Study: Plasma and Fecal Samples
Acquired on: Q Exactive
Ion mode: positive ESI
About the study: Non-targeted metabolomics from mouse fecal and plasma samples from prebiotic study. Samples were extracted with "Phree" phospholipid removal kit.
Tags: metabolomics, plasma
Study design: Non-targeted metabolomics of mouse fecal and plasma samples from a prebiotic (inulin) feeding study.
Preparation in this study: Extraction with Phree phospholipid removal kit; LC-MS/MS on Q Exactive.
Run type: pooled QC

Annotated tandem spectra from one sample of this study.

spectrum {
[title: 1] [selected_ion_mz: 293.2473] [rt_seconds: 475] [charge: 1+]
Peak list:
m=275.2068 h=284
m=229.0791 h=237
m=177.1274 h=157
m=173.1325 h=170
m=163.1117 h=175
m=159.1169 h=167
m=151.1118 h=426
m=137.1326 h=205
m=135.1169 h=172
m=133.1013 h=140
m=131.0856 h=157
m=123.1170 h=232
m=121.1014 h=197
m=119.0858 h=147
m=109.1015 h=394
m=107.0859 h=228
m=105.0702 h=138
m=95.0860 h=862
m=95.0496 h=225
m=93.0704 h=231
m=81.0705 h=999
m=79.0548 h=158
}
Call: Composition C19H33O2+; not identified further. Class: Fatty Acyls.
Peak assignments: m/z 177.1274 C12H17O+; m/z 163.1117 C11H15O+; m/z 159.1169 C12H15+; m/z 151.1118 C10H15O+; m/z 137.1326 C10H17+; m/z 135.1169 C10H15+; m/z 133.1013 C10H13+; m/z 131.0856 C10H11+; m/z 123.1170 C9H15+; m/z 121.1014 C9H13+; m/z 119.0858 C9H11+; m/z 109.1015 C8H13+; m/z 107.0859 C8H11+; m/z 105.0702 C8H9+; m/z 95.0860 C7H11+; m/z 95.0496 C6H7O+; m/z 93.0704 C7H9+; m/z 81.0705 C6H9+; m/z 79.0548 C6H7+

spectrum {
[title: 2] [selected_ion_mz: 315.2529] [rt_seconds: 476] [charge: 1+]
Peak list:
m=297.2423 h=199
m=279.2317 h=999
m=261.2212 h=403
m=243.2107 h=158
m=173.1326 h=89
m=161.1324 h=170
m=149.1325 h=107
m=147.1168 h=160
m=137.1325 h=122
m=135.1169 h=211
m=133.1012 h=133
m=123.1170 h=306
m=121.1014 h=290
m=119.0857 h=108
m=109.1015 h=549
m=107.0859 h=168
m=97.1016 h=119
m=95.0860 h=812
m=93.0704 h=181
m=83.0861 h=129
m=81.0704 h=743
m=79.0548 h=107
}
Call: Ion C18H35O4+, likely [M+H]+ of C18H34O4; structure open.
Chance of each structure for C18H34O4 [M+H]+: 18-hydroxy-(9,10)-epoxy-octadecanoate, O=C(O)CCCCCCCC1OC1CCCCCCCCO: 0.10; none of these: 0.90
Peak assignments: m/z 297.2423 C18H33O3+; m/z 279.2317 C18H31O2+; m/z 261.2212 C18H29O+; m/z 243.2107 C18H27+; m/z 173.1326 C13H17+; m/z 161.1324 C12H17+; m/z 149.1325 C11H17+; m/z 147.1168 C11H15+; m/z 137.1325 C10H17+; m/z 135.1169 C10H15+; m/z 133.1012 C10H13+; m/z 123.1170 C9H15+; m/z 121.1014 C9H13+; m/z 119.0857 C9H11+; m/z 109.1015 C8H13+; m/z 107.0859 C8H11+; m/z 97.1016 C7H13+; m/z 95.0860 C7H11+; m/z 93.0704 C7H9+; m/z 83.0861 C6H11+; m/z 81.0704 C6H9+; m/z 79.0548 C6H7+

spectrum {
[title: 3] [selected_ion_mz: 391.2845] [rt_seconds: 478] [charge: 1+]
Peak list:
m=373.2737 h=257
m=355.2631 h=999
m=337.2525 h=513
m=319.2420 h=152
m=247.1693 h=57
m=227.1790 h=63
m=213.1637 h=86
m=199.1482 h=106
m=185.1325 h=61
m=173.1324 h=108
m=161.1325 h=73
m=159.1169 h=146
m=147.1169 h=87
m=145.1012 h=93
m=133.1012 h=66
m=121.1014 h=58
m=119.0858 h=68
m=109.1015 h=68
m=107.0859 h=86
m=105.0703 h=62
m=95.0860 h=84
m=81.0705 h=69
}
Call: Composition C24H39O4+; not identified further. Class: Steroids and steroid derivatives.
Peak assignments: m/z 373.2737 C24H37O3+; m/z 355.2631 C24H35O2+; m/z 337.2525 C24H33O+; m/z 319.2420 C24H31+; m/z 247.1693 C16H23O2+; m/z 227.1790 C17H23+; m/z 213.1637 C16H21+; m/z 199.1482 C15H19+; m/z 185.1325 C14H17+; m/z 173.1324 C13H17+; m/z 161.1325 C12H17+; m/z 159.1169 C12H15+; m/z 147.1169 C11H15+; m/z 145.1012 C11H13+; m/z 133.1012 C10H13+; m/z 121.1014 C9H13+; m/z 119.0858 C9H11+; m/z 109.1015 C8H13+; m/z 107.0859 C8H11+; m/z 105.0703 C8H9+; m/z 95.0860 C7H11+; m/z 81.0705 C6H9+

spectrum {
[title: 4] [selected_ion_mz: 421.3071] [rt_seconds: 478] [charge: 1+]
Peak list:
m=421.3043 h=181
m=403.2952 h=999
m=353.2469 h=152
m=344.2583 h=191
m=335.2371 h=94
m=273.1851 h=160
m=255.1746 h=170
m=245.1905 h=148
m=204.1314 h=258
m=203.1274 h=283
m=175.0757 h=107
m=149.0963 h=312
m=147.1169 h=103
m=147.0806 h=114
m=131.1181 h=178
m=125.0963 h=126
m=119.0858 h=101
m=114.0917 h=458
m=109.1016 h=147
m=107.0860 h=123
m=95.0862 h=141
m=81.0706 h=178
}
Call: Best ion formula, uncertain: C24H41N2O4+.
Peak assignments: m/z 421.3043 C24H41N2O4+ (precursor); m/z 403.2952 C24H39N2O3+; m/z 344.2583 C22H34NO2+; m/z 273.1851 C18H25O2+; m/z 245.1905 C17H25O+; m/z 203.1274 C10H19O4+; m/z 175.0757 C11H11O2+; m/z 149.0963 C10H13O+; m/z 147.1169 C11H15+; m/z 147.0806 C10H11O+; m/z 131.1181 C6H15N2O+; m/z 125.0963 C8H13O+; m/z 119.0858 C9H11+; m/z 114.0917 C6H12NO+; m/z 109.1016 C8H13+; m/z 107.0860 C8H11+; m/z 95.0862 C7H11+; m/z 81.0706 C6H9+

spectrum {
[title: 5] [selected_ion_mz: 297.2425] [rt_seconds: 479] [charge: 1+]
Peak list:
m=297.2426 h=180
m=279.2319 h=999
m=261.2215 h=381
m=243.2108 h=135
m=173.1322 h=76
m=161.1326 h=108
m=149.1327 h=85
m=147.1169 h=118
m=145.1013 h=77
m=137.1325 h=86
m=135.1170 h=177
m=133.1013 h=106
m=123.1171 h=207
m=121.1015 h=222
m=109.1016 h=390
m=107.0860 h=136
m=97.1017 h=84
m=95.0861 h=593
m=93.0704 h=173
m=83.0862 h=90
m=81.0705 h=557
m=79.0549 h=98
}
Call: Composition C18H33O3+; not identified further. May be an in-source fragment.
Peak assignments: m/z 297.2426 C18H33O3+ (precursor); m/z 279.2319 C18H31O2+; m/z 261.2215 C18H29O+; m/z 243.2108 C18H27+; m/z 161.1326 C12H17+; m/z 149.1327 C11H17+; m/z 147.1169 C11H15+; m/z 145.1013 C11H13+; m/z 137.1325 C10H17+; m/z 135.1170 C10H15+; m/z 133.1013 C10H13+; m/z 123.1171 C9H15+; m/z 121.1015 C9H13+; m/z 109.1016 C8H13+; m/z 107.0860 C8H11+; m/z 97.1017 C7H13+; m/z 95.0861 C7H11+; m/z 93.0704 C7H9+; m/z 83.0862 C6H11+; m/z 81.0705 C6H9+; m/z 79.0549 C6H7+

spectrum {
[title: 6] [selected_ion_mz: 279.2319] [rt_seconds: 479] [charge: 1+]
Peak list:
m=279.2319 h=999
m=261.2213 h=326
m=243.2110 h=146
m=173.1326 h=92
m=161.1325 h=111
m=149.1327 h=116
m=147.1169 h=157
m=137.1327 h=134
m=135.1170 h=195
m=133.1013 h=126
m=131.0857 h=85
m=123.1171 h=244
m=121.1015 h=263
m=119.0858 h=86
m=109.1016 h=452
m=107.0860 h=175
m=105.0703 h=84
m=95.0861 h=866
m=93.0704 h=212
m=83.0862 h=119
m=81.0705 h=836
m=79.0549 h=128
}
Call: Composition C18H31O2+; not identified further. Class: Fatty Acyls.
Peak assignments: m/z 279.2319 C18H31O2+ (precursor); m/z 261.2213 C18H29O+; m/z 243.2110 C18H27+; m/z 161.1325 C12H17+; m/z 149.1327 C11H17+; m/z 147.1169 C11H15+; m/z 137.1327 C10H17+; m/z 135.1170 C10H15+; m/z 133.1013 C10H13+; m/z 131.0857 C10H11+; m/z 123.1171 C9H15+; m/z 121.1015 C9H13+; m/z 119.0858 C9H11+; m/z 109.1016 C8H13+; m/z 107.0860 C8H11+; m/z 105.0703 C8H9+; m/z 95.0861 C7H11+; m/z 93.0704 C7H9+; m/z 83.0862 C6H11+; m/z 81.0705 C6H9+; m/z 79.0549 C6H7+

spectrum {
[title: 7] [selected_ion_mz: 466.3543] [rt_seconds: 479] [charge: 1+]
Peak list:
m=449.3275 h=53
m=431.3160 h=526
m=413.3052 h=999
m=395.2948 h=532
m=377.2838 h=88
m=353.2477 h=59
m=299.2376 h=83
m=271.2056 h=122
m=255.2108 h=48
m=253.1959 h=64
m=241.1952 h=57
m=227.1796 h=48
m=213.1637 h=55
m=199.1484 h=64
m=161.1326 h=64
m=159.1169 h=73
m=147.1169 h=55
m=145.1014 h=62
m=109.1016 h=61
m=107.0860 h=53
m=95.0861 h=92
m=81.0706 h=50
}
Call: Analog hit: trihydroxycholestanoic acid | CC(CCCC(C)C1CCC2C3C(O)CC4CC(O)CCC4(C)C3CC(O)C12C)C(=O)O | [M+NH4]+ | delta -2.0157 | -H2. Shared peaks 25, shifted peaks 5. That gives C27H44O5 ([M+NH4]+). Probably two fewer hydrogens (one more ring or double bond); the site is not known. The link is tentative.
Peak assignments: m/z 431.3160 C27H43O4+; m/z 413.3052 C27H41O3+; m/z 395.2948 C27H39O2+; m/z 377.2838 C27H37O+; m/z 255.2108 C19H27+; m/z 253.1959 C19H25+; m/z 241.1952 C18H25+; m/z 227.1796 C17H23+; m/z 213.1637 C16H21+; m/z 199.1484 C15H19+; m/z 161.1326 C12H17+; m/z 159.1169 C12H15+; m/z 147.1169 C11H15+; m/z 145.1014 C11H13+; m/z 109.1016 C8H13+; m/z 107.0860 C8H11+; m/z 95.0861 C7H11+; m/z 81.0706 C6H9+

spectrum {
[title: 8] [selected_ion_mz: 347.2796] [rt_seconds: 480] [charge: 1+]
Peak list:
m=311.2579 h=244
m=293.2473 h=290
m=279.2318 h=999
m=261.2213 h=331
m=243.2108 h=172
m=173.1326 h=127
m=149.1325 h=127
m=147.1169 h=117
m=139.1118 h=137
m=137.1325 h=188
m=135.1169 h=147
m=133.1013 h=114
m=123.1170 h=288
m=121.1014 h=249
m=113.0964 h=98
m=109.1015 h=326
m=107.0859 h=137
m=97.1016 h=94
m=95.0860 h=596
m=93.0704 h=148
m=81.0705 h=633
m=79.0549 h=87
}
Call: Ion C19H39O5+, likely [M+H]+ of C19H38O5; structure open. Class: Fatty Acyls.
Chance of each structure for C19H38O5 [M+H]+: methyl 9,10,18-trihydroxyoctadecanoate, COC(=O)CCCCCCCC(O)C(O)CCCCCCCCO: 0.04; 9,18-dihydroxy-10-methoxyoctadecanoic acid, COC(CCCCCCCCO)C(O)CCCCCCCC(=O)O: 0.04; 10,18-dihydroxy-9-methoxyoctadecanoic acid, COC(CCCCCCCC(=O)O)C(O)CCCCCCCCO: 0.04; none of these: 0.88
Peak assignments: m/z 311.2579 C19H35O3+; m/z 293.2473 C19H33O2+; m/z 279.2318 C18H31O2+; m/z 261.2213 C18H29O+; m/z 243.2108 C18H27+; m/z 173.1326 C13H17+; m/z 149.1325 C11H17+; m/z 147.1169 C11H15+; m/z 139.1118 C9H15O+; m/z 137.1325 C10H17+; m/z 135.1169 C10H15+; m/z 133.1013 C10H13+; m/z 123.1170 C9H15+; m/z 121.1014 C9H13+; m/z 113.0964 C7H13O+; m/z 109.1015 C8H13+; m/z 107.0859 C8H11+; m/z 97.1016 C7H13+; m/z 95.0860 C7H11+; m/z 93.0704 C7H9+; m/z 81.0705 C6H9+; m/z 79.0549 C6H7+

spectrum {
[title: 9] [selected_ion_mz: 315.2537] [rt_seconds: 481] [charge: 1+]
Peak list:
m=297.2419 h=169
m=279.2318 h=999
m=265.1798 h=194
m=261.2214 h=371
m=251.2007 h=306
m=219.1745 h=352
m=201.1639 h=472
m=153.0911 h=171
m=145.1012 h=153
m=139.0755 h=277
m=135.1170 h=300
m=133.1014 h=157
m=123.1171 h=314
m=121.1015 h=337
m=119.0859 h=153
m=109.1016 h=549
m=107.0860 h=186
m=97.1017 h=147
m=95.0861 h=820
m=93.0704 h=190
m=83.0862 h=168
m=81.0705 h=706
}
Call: Ion C18H35O4+, likely [M+H]+ of C18H34O4; structure open.
Chance of each structure for C18H34O4 [M+H]+: 18-hydroxy-(9,10)-epoxy-octadecanoate, O=C(O)CCCCCCCC1OC1CCCCCCCCO: 0.10; none of these: 0.90
Peak assignments: m/z 297.2419 C18H33O3+; m/z 279.2318 C18H31O2+; m/z 261.2214 C18H29O+; m/z 251.2007 C16H27O2+; m/z 219.1745 C15H23O+; m/z 201.1639 C15H21+; m/z 153.0911 C9H13O2+; m/z 145.1012 C11H13+; m/z 139.0755 C8H11O2+; m/z 135.1170 C10H15+; m/z 133.1014 C10H13+; m/z 123.1171 C9H15+; m/z 121.1015 C9H13+; m/z 119.0859 C9H11+; m/z 109.1016 C8H13+; m/z 107.0860 C8H11+; m/z 97.1017 C7H13+; m/z 95.0861 C7H11+; m/z 93.0704 C7H9+; m/z 83.0862 C6H11+; m/z 81.0705 C6H9+

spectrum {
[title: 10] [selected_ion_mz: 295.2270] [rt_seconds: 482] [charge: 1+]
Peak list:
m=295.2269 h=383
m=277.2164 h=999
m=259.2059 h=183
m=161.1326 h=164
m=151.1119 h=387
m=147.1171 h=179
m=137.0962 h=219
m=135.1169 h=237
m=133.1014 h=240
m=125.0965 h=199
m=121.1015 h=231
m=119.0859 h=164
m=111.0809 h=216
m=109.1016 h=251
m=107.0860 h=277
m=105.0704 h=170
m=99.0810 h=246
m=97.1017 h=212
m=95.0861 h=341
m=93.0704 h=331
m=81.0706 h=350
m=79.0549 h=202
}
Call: Ion C18H31O3+, likely [M+H]+ of C18H30O3; structure open.
Peak assignments: m/z 295.2269 C18H31O3+ (precursor); m/z 277.2164 C18H29O2+; m/z 259.2059 C18H27O+; m/z 161.1326 C12H17+; m/z 151.1119 C10H15O+; m/z 147.1171 C11H15+; m/z 137.0962 C9H13O+; m/z 135.1169 C10H15+; m/z 133.1014 C10H13+; m/z 125.0965 C8H13O+; m/z 121.1015 C9H13+; m/z 119.0859 C9H11+; m/z 111.0809 C7H11O+; m/z 109.1016 C8H13+; m/z 107.0860 C8H11+; m/z 105.0704 C8H9+; m/z 99.0810 C6H11O+; m/z 97.1017 C7H13+; m/z 95.0861 C7H11+; m/z 93.0704 C7H9+; m/z 81.0706 C6H9+; m/z 79.0549 C6H7+

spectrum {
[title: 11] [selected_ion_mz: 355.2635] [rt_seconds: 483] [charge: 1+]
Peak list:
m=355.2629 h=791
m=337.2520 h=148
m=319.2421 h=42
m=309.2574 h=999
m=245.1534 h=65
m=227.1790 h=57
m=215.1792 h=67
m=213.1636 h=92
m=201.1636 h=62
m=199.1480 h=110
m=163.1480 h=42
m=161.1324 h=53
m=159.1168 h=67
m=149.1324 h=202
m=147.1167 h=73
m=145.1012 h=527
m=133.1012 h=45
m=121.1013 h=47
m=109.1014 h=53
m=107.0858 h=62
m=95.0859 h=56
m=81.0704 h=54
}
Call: Composition C24H35O2+; not identified further. Class: Steroids and steroid derivatives. May be an in-source fragment.
Peak assignments: m/z 355.2629 C24H35O2+ (precursor); m/z 337.2520 C24H33O+; m/z 319.2421 C24H31+; m/z 309.2574 C23H33+; m/z 245.1534 C16H21O2+; m/z 227.1790 C17H23+; m/z 215.1792 C16H23+; m/z 213.1636 C16H21+; m/z 201.1636 C15H21+; m/z 199.1480 C15H19+; m/z 163.1480 C12H19+; m/z 161.1324 C12H17+; m/z 159.1168 C12H15+; m/z 149.1324 C11H17+; m/z 147.1167 C11H15+; m/z 145.1012 C11H13+; m/z 133.1012 C10H13+; m/z 121.1013 C9H13+; m/z 109.1014 C8H13+; m/z 107.0858 C8H11+; m/z 95.0859 C7H11+; m/z 81.0704 C6H9+

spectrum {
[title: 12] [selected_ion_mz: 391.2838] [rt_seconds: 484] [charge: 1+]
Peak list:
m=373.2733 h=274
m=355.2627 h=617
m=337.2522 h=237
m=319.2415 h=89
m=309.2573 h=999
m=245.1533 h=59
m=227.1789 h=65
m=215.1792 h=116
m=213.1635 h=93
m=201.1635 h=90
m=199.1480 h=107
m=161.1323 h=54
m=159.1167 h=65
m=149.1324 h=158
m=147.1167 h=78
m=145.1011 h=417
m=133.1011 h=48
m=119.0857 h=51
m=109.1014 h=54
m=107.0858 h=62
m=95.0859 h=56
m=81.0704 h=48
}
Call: 12-Ketolithocholic acid, C24H38O4, [M+H]+, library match (level 2). SMILES CC(CCC(=O)O)C1CCC2C3CCC4CC(O)CCC4(C)C3CC(=O)C12C A positional isomer or stereoisomer could give the same spectrum. Compound class: Steroids and steroid derivatives.
Peak assignments: m/z 373.2733 C24H37O3+; m/z 355.2627 C24H35O2+; m/z 337.2522 C24H33O+; m/z 319.2415 C24H31+; m/z 309.2573 C23H33+; m/z 245.1533 C16H21O2+; m/z 227.1789 C17H23+; m/z 215.1792 C16H23+; m/z 213.1635 C16H21+; m/z 201.1635 C15H21+; m/z 199.1480 C15H19+; m/z 161.1323 C12H17+; m/z 159.1167 C12H15+; m/z 149.1324 C11H17+; m/z 147.1167 C11H15+; m/z 145.1011 C11H13+; m/z 133.1011 C10H13+; m/z 119.0857 C9H11+; m/z 109.1014 C8H13+; m/z 107.0858 C8H11+; m/z 95.0859 C7H11+; m/z 81.0704 C6H9+

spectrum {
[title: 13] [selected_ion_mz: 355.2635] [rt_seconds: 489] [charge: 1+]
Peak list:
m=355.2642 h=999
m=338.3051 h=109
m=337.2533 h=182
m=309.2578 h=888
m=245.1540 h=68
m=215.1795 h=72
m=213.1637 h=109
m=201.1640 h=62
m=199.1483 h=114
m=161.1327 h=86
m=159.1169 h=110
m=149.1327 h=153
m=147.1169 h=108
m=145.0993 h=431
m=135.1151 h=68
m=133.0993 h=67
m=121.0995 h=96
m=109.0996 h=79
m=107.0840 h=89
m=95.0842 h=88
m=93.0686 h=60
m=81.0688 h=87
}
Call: Composition C24H35O2+; not identified further. Class: Steroids and steroid derivatives. May be an in-source fragment.
Peak assignments: m/z 355.2642 C24H35O2+ (precursor); m/z 337.2533 C24H33O+; m/z 309.2578 C23H33+; m/z 245.1540 C16H21O2+; m/z 215.1795 C16H23+; m/z 213.1637 C16H21+; m/z 201.1640 C15H21+; m/z 199.1483 C15H19+; m/z 161.1327 C12H17+; m/z 159.1169 C12H15+; m/z 149.1327 C11H17+; m/z 147.1169 C11H15+

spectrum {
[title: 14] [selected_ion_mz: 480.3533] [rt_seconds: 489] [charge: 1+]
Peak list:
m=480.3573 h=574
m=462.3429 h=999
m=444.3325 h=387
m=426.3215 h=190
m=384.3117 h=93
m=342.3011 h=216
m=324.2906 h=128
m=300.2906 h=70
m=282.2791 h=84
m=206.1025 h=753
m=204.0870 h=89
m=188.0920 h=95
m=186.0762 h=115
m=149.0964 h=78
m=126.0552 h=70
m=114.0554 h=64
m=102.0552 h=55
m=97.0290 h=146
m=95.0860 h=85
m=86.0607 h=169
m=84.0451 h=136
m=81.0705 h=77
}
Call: Not annotated.

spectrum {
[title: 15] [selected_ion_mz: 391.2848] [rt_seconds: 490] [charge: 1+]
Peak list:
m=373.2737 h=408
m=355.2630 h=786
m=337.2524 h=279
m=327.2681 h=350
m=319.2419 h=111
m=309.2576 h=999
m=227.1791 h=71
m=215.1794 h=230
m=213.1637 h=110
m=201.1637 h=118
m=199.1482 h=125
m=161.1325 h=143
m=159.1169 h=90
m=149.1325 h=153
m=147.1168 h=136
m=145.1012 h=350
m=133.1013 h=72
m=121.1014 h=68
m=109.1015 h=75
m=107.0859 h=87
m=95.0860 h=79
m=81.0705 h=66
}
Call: [M+H]+ of 12-Ketolithocholic acid (C24H38O4); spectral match. CC(CCC(=O)O)C1CCC2C3CCC4CC(O)CCC4(C)C3CC(=O)C12C. Belongs to Lipids and lipid-like molecules / Steroids and steroid derivatives.
Peak assignments: m/z 373.2737 C24H37O3+; m/z 355.2630 C24H35O2+; m/z 337.2524 C24H33O+; m/z 327.2681 C23H35O+; m/z 319.2419 C24H31+; m/z 309.2576 C23H33+; m/z 227.1791 C17H23+; m/z 215.1794 C16H23+; m/z 213.1637 C16H21+; m/z 201.1637 C15H21+; m/z 199.1482 C15H19+; m/z 161.1325 C12H17+; m/z 159.1169 C12H15+; m/z 149.1325 C11H17+; m/z 147.1168 C11H15+; m/z 145.1012 C11H13+; m/z 133.1013 C10H13+; m/z 121.1014 C9H13+; m/z 109.1015 C8H13+; m/z 107.0859 C8H11+; m/z 95.0860 C7H11+; m/z 81.0705 C6H9+

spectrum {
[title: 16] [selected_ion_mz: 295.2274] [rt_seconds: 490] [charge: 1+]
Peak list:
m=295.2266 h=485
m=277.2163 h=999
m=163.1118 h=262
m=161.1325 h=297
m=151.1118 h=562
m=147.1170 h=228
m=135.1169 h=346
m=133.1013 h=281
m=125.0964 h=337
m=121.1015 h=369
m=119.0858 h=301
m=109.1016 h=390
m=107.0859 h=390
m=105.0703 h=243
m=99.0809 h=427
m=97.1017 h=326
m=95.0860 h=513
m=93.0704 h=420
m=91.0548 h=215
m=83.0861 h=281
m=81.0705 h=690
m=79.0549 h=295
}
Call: Composition C18H31O3+; not identified further.
Peak assignments: m/z 295.2266 C18H31O3+ (precursor); m/z 277.2163 C18H29O2+; m/z 163.1118 C11H15O+; m/z 161.1325 C12H17+; m/z 151.1118 C10H15O+; m/z 147.1170 C11H15+; m/z 135.1169 C10H15+; m/z 133.1013 C10H13+; m/z 125.0964 C8H13O+; m/z 121.1015 C9H13+; m/z 119.0858 C9H11+; m/z 109.1016 C8H13+; m/z 107.0859 C8H11+; m/z 105.0703 C8H9+; m/z 99.0809 C6H11O+; m/z 97.1017 C7H13+; m/z 95.0860 C7H11+; m/z 93.0704 C7H9+; m/z 91.0548 C7H7+; m/z 83.0861 C6H11+; m/z 81.0705 C6H9+; m/z 79.0549 C6H7+

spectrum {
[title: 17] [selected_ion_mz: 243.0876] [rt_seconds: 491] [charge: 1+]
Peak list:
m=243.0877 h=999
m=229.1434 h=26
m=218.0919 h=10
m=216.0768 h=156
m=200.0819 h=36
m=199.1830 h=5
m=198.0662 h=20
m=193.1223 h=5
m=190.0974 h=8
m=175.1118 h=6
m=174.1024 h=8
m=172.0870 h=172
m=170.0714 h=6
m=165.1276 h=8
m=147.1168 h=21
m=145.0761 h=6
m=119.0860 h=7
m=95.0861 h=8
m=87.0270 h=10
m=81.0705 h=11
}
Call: Neutral formula C12H10N4O2 ([M+H]+); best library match lumichrome, SMILES Cc1cc2nc3[nH]c(=O)[nH]c(=O)c3nc2cc1C. Compound class: Organoheterocyclic compounds > Pteridines and derivatives.
Peak assignments: m/z 243.0877 C12H11N4O2+ (precursor); m/z 216.0768 C11H10N3O2+; m/z 200.0819 C11H10N3O+; m/z 198.0662 C11H8N3O+; m/z 172.0870 C10H10N3+

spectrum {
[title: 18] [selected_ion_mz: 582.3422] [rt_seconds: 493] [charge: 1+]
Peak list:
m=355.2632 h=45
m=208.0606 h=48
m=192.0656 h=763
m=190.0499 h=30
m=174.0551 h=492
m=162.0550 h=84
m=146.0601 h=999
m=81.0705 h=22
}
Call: Ion C34H48NO7+, likely [M+H]+ of C34H47NO7; structure open. Class: Steroids and steroid derivatives.
Chance of each structure for C34H47NO7 [M+H]+: CC(CCC(=O)O)C1CCC2C3C(O)CC4CC(OC(=O)CC5C(=O)Nc6ccccc65)CCC4(C)C3CC(O)C12C (in silico): 0.17; none of these: 0.83
Peak assignments: m/z 355.2632 C24H35O2+; m/z 208.0606 C10H10NO4+; m/z 192.0656 C10H10NO3+; m/z 174.0551 C10H8NO2+; m/z 162.0550 C9H8NO2+; m/z 146.0601 C9H8NO+

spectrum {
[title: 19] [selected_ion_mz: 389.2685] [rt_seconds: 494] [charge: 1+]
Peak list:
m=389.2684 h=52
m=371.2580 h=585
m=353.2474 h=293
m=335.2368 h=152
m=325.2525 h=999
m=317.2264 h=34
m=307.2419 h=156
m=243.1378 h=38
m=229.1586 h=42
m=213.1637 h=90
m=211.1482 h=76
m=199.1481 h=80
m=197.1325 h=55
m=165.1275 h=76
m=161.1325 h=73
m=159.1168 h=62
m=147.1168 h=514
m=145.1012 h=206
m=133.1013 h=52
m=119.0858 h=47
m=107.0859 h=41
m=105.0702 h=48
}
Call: Composition C24H37O4+; not identified further. Class: Steroids and steroid derivatives.
Peak assignments: m/z 389.2684 C24H37O4+ (precursor); m/z 371.2580 C24H35O3+; m/z 353.2474 C24H33O2+; m/z 335.2368 C24H31O+; m/z 325.2525 C23H33O+; m/z 307.2419 C23H31+; m/z 229.1586 C16H21O+; m/z 213.1637 C16H21+; m/z 211.1482 C16H19+; m/z 199.1481 C15H19+; m/z 197.1325 C15H17+; m/z 165.1275 C11H17O+; m/z 161.1325 C12H17+; m/z 159.1168 C12H15+; m/z 147.1168 C11H15+; m/z 145.1012 C11H13+; m/z 133.1013 C10H13+; m/z 119.0858 C9H11+; m/z 107.0859 C8H11+; m/z 105.0702 C8H9+

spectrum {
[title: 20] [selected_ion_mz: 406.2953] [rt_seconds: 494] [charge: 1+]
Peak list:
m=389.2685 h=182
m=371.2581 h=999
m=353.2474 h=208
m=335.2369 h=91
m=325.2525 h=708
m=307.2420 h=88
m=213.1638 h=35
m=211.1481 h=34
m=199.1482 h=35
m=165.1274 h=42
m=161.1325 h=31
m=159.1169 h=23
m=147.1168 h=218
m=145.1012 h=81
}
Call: Composition C24H40NO4+; not identified further. Class: Steroids and steroid derivatives.
Peak assignments: m/z 389.2685 C24H37O4+; m/z 371.2581 C24H35O3+; m/z 353.2474 C24H33O2+; m/z 335.2369 C24H31O+; m/z 325.2525 C23H33O+; m/z 307.2420 C23H31+; m/z 165.1274 C11H17O+; m/z 147.1168 C11H15+; m/z 145.1012 C11H13+

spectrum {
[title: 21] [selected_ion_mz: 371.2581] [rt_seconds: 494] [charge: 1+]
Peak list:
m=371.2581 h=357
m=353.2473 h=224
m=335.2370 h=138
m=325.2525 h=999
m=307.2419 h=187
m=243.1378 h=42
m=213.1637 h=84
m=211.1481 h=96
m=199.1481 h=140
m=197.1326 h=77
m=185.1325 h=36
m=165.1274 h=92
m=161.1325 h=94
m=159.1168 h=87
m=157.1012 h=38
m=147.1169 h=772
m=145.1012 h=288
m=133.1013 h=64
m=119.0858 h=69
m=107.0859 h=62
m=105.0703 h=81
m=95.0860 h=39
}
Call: Composition C24H35O3+; not identified further. Class: Steroids and steroid derivatives. May be an in-source fragment.
Peak assignments: m/z 371.2581 C24H35O3+ (precursor); m/z 353.2473 C24H33O2+; m/z 335.2370 C24H31O+; m/z 325.2525 C23H33O+; m/z 307.2419 C23H31+; m/z 243.1378 C16H19O2+; m/z 213.1637 C16H21+; m/z 211.1481 C16H19+; m/z 199.1481 C15H19+; m/z 197.1326 C15H17+; m/z 165.1274 C11H17O+; m/z 161.1325 C12H17+; m/z 159.1168 C12H15+; m/z 147.1169 C11H15+; m/z 145.1012 C11H13+; m/z 133.1013 C10H13+; m/z 119.0858 C9H11+; m/z 107.0859 C8H11+; m/z 105.0703 C8H9+

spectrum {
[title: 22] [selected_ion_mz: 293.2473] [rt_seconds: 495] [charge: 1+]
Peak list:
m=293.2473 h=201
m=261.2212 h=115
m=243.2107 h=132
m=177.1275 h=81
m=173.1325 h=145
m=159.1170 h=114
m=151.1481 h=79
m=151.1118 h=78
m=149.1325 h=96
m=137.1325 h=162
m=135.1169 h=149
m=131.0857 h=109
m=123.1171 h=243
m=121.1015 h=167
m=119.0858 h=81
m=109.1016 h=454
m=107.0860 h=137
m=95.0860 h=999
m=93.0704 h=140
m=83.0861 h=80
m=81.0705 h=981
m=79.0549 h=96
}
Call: Composition C19H33O2+; not identified further. Class: Fatty Acyls.
Peak assignments: m/z 293.2473 C19H33O2+ (precursor); m/z 261.2212 C18H29O+; m/z 243.2107 C18H27+; m/z 177.1275 C12H17O+; m/z 159.1170 C12H15+; m/z 151.1481 C11H19+; m/z 151.1118 C10H15O+; m/z 149.1325 C11H17+; m/z 137.1325 C10H17+; m/z 135.1169 C10H15+; m/z 131.0857 C10H11+; m/z 123.1171 C9H15+; m/z 121.1015 C9H13+; m/z 119.0858 C9H11+; m/z 109.1016 C8H13+; m/z 107.0860 C8H11+; m/z 95.0860 C7H11+; m/z 93.0704 C7H9+; m/z 83.0861 C6H11+; m/z 81.0705 C6H9+; m/z 79.0549 C6H7+

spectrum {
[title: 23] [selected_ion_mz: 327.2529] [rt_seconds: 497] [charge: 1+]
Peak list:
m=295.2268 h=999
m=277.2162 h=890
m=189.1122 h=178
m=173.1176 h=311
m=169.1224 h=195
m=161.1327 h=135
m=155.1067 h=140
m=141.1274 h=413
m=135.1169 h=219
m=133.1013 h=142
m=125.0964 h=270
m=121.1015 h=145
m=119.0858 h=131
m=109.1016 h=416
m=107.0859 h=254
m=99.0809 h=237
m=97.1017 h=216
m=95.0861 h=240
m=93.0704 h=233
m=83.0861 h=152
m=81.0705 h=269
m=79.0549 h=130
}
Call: Ion C19H35O4+, likely [M+H]+ of C19H34O4; structure open. Class: Fatty Acyls.
Chance of each structure for C19H34O4 [M+H]+: methyl 9,12-dioxooctadecanoate, CCCCCCC(=O)CCC(=O)CCCCCCCC(=O)OC: 0.22; methyl 8,11-dioxooctadecanoate, CCCCCCCC(=O)CCC(=O)CCCCCCC(=O)OC: 0.03; none of these: 0.75
Peak assignments: m/z 295.2268 C18H31O3+; m/z 277.2162 C18H29O2+; m/z 189.1122 C9H17O4+; m/z 173.1176 C9H17O3+; m/z 169.1224 C10H17O2+; m/z 161.1327 C12H17+; m/z 155.1067 C9H15O2+; m/z 141.1274 C9H17O+; m/z 135.1169 C10H15+; m/z 133.1013 C10H13+; m/z 125.0964 C8H13O+; m/z 121.1015 C9H13+; m/z 119.0858 C9H11+; m/z 109.1016 C8H13+; m/z 107.0859 C8H11+; m/z 99.0809 C6H11O+; m/z 97.1017 C7H13+; m/z 95.0861 C7H11+; m/z 93.0704 C7H9+; m/z 83.0861 C6H11+; m/z 81.0705 C6H9+; m/z 79.0549 C6H7+

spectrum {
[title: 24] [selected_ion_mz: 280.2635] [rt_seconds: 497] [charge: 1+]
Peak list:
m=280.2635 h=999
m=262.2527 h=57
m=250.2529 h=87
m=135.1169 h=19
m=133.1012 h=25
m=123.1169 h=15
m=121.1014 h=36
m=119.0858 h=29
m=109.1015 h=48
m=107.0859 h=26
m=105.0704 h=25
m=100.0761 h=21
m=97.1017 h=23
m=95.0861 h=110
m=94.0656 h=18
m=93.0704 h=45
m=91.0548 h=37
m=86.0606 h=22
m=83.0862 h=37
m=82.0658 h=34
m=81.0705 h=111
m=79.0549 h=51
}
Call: Composition C18H34NO+; not identified further.
Peak assignments: m/z 280.2635 C18H34NO+ (precursor); m/z 262.2527 C18H32N+; m/z 250.2529 C17H32N+; m/z 135.1169 C10H15+; m/z 133.1012 C10H13+; m/z 123.1169 C9H15+; m/z 121.1014 C9H13+; m/z 119.0858 C9H11+; m/z 109.1015 C8H13+; m/z 107.0859 C8H11+; m/z 105.0704 C8H9+; m/z 100.0761 C5H10NO+; m/z 97.1017 C7H13+; m/z 95.0861 C7H11+; m/z 94.0656 C6H8N+; m/z 93.0704 C7H9+; m/z 91.0548 C7H7+; m/z 86.0606 C4H8NO+; m/z 83.0862 C6H11+; m/z 82.0658 C5H8N+; m/z 81.0705 C6H9+; m/z 79.0549 C6H7+

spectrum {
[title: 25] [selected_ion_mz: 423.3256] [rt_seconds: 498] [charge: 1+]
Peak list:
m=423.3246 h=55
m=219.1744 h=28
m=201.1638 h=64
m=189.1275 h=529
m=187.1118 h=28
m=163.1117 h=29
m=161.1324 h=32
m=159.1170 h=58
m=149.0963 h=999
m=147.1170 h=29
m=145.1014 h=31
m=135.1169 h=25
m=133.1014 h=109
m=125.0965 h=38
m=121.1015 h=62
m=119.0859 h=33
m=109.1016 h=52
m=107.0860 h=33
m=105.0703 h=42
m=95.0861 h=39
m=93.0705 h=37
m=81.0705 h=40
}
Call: Composition C29H43O2+; not identified further. Class: Prenol lipids.
Peak assignments: m/z 423.3246 C29H43O2+ (precursor); m/z 201.1638 C15H21+; m/z 189.1275 C13H17O+; m/z 159.1170 C12H15+; m/z 149.0963 C10H13O+; m/z 133.1014 C10H13+; m/z 121.1015 C9H13+; m/z 109.1016 C8H13+; m/z 105.0703 C8H9+; m/z 81.0705 C6H9+
